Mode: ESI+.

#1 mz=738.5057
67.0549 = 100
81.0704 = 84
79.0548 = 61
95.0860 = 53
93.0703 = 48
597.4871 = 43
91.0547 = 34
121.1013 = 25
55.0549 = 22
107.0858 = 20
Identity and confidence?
PE 36:5, C41H72NO8P, [M+H]+; phosphatidylethanolamine by its class-specific fragments. RT = 16.2 min.
Assigned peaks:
  121.1013 = C9H13+
  107.0858 = C8H11+
  95.0860 = C7H11+
  93.0703 = C7H9+
  91.0547 = C7H7+
  81.0704 = C6H9+
  79.0548 = C6H7+
  67.0549 = C5H7+
  55.0549 = C4H7+

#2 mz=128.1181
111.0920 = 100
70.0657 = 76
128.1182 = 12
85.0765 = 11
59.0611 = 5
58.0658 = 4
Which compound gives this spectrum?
Composition C6H14N3+; not identified further. (p = 1.00). RT = 16.1 min.
Assigned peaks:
  128.1182 = C6H14N3+ precursor
  111.0920 = C6H11N2+ loss of NH3
  85.0765 = C4H9N2+ loss of C2H5N
  70.0657 = C4H8N+ loss of C2H6N2
  59.0611 = C2H7N2+ loss of C4H7N
Structure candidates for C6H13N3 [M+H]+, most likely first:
  0.12 (2-methyl-1,4,5,6-tetrahydropyrimidin-6-yl)methanamine, CC1=NCCC(CN)N1
  0.06 3-(3-aminopropylamino)propanenitrile, N#CCCNCCCN
  0.82 other

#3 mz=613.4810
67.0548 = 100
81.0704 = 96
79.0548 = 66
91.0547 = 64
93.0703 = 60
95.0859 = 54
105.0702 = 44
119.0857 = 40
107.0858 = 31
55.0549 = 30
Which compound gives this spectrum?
Ion C39H65O5+, likely [M+H]+ of C39H64O5; structure open. Likely class: Glycerolipids. (p = 0.98). RT = 16.1 min.
Assigned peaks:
  119.0857 = C9H11+
  107.0858 = C8H11+
  105.0702 = C8H9+
  95.0859 = C7H11+
  93.0703 = C7H9+
  91.0547 = C7H7+
  81.0704 = C6H9+
  79.0548 = C6H7+
  67.0548 = C5H7+
  55.0549 = C4H7+

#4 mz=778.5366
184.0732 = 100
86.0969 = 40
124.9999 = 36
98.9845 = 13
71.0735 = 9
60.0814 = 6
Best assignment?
[M+H]+ of PC 36:6, C44H76NO8P (rule-based lipid annotation). Only the total of carbons and double bonds is known. RT = 16.2 min.
Assigned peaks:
  184.0732 = C5H15NO4P+
  124.9999 = C2H6O4P+
  98.9845 = H4O4P+
  86.0969 = C5H12N+
  60.0814 = C3H10N+

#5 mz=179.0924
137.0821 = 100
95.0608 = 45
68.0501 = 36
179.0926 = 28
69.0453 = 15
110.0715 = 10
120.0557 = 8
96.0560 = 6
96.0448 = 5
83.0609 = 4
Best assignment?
Composition C8H11N4O+; not identified further. (p = 0.98). RT = 16.2 min.
Assigned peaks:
  179.0926 = C8H11N4O+ precursor
  137.0821 = C6H9N4+ loss of C2H2O
  120.0557 = C6H6N3+ loss of C2H5NO
  110.0715 = C5H8N3+ loss of C3H3NO
  96.0560 = C4H6N3+ loss of C4H5NO
  96.0448 = C5H6NO+ loss of C3H5N3
  95.0608 = C5H7N2+ loss of C3H4N2O
  69.0453 = C3H5N2+
  68.0501 = C4H6N+

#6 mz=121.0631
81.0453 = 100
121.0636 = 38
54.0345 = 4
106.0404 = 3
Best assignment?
No confident match or formula. RT = 16.1 min

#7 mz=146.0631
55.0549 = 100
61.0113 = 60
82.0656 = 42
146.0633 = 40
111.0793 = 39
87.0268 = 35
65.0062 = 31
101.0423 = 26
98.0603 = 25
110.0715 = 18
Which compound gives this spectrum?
Composition C6H12NOS+; not identified further. (p = 0.93). RT = 16.1 min.
Assigned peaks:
  146.0633 = C6H12NOS+ precursor
  101.0423 = C5H9S+ loss of CH3NO
  98.0603 = C5H8NO+ loss of CH4S
  87.0268 = C4H7S+ loss of C2H5NO
  82.0656 = C5H8N+ loss of CH4OS
  65.0062 = CH5OS+ loss of C5H7N
  61.0113 = C2H5S+ loss of C4H7NO
  55.0549 = C4H7+ loss of C2H5NOS

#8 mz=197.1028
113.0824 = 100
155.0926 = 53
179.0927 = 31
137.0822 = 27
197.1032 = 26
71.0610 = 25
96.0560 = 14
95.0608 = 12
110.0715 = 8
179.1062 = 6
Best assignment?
Ion C8H13N4O2+, likely [M+H]+ of C8H12N4O2; structure open. (p = 0.94). RT = 16.2 min.
Assigned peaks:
  197.1032 = C8H13N4O2+ precursor
  179.0927 = C8H11N4O+ loss of H2O
  155.0926 = C6H11N4O+ loss of C2H2O
  137.0822 = C6H9N4+ loss of C2H4O2
  113.0824 = C4H9N4+ loss of C4H4O2
  110.0715 = C5H8N3+ loss of C3H5NO2
  96.0560 = C4H6N3+
  95.0608 = C5H7N2+
  71.0610 = C3H7N2+

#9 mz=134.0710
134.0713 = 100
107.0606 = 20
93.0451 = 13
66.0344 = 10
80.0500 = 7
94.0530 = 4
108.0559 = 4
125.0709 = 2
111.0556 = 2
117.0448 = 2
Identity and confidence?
Composition C7H8N3+; not identified further. Possibly formed in the source. (p = 1.00). RT = 16.1 min.
Assigned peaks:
  134.0713 = C7H8N3+ precursor
  117.0448 = C7H5N2+ loss of NH3
  108.0559 = C5H6N3+ loss of C2H2
  107.0606 = C6H7N2+ loss of HCN
  94.0530 = C5H6N2+•
  93.0451 = C5H5N2+ loss of C2H3N
  80.0500 = C5H6N+ loss of C2H2N2
  66.0344 = C4H4N+ loss of C3H4N2

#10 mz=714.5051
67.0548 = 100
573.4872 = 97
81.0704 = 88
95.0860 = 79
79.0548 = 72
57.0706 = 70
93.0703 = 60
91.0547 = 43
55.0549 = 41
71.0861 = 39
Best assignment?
Composition C39H73NO8P+; not identified further. Likely class: Glycerophospholipids. (p = 1.00). RT = 16.2 min.
Assigned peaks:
  95.0860 = C7H11+
  93.0703 = C7H9+
  91.0547 = C7H7+
  81.0704 = C6H9+
  79.0548 = C6H7+
  71.0861 = C5H11+
  67.0548 = C5H7+
  57.0706 = C4H9+
  55.0549 = C4H7+

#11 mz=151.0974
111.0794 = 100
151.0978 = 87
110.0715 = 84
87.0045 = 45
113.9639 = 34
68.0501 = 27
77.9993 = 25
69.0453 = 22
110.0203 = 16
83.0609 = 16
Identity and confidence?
Composition C7H11N4+; not identified further. (p = 0.94). RT = 16.1 min.
Assigned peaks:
  151.0978 = C7H11N4+ precursor
  110.0715 = C5H8N3+ loss of C2H3N
  83.0609 = C4H7N2+ loss of C3H4N2
  69.0453 = C3H5N2+ loss of C4H6N2
  68.0501 = C4H6N+ loss of C3H5N3

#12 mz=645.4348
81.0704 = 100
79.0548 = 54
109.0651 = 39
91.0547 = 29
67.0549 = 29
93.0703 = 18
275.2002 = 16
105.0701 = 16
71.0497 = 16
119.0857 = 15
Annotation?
Composition C38H61O8+; not identified further. (p = 0.93). RT = 16.2 min.
Assigned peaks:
  119.0857 = C9H11+
  109.0651 = C7H9O+
  105.0701 = C8H9+
  93.0703 = C7H9+
  91.0547 = C7H7+
  81.0704 = C6H9+
  79.0548 = C6H7+
  71.0497 = C4H7O+
  67.0549 = C5H7+

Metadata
Organism or sample type: Arabidopsis thaliana
Acquired on: Q Exactive
Preparation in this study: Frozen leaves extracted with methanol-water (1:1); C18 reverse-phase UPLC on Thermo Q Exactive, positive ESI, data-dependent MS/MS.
Genotype: sulfotransferase 2a mutant
Method: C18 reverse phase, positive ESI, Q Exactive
Extract: methanol-water (1:1)
Setting: far-red enriched light
Material: leaves
Treatment: wounding
Time: 3 h after wounding
Project: Athaliana WT mutant 0-6h positive mode
Repository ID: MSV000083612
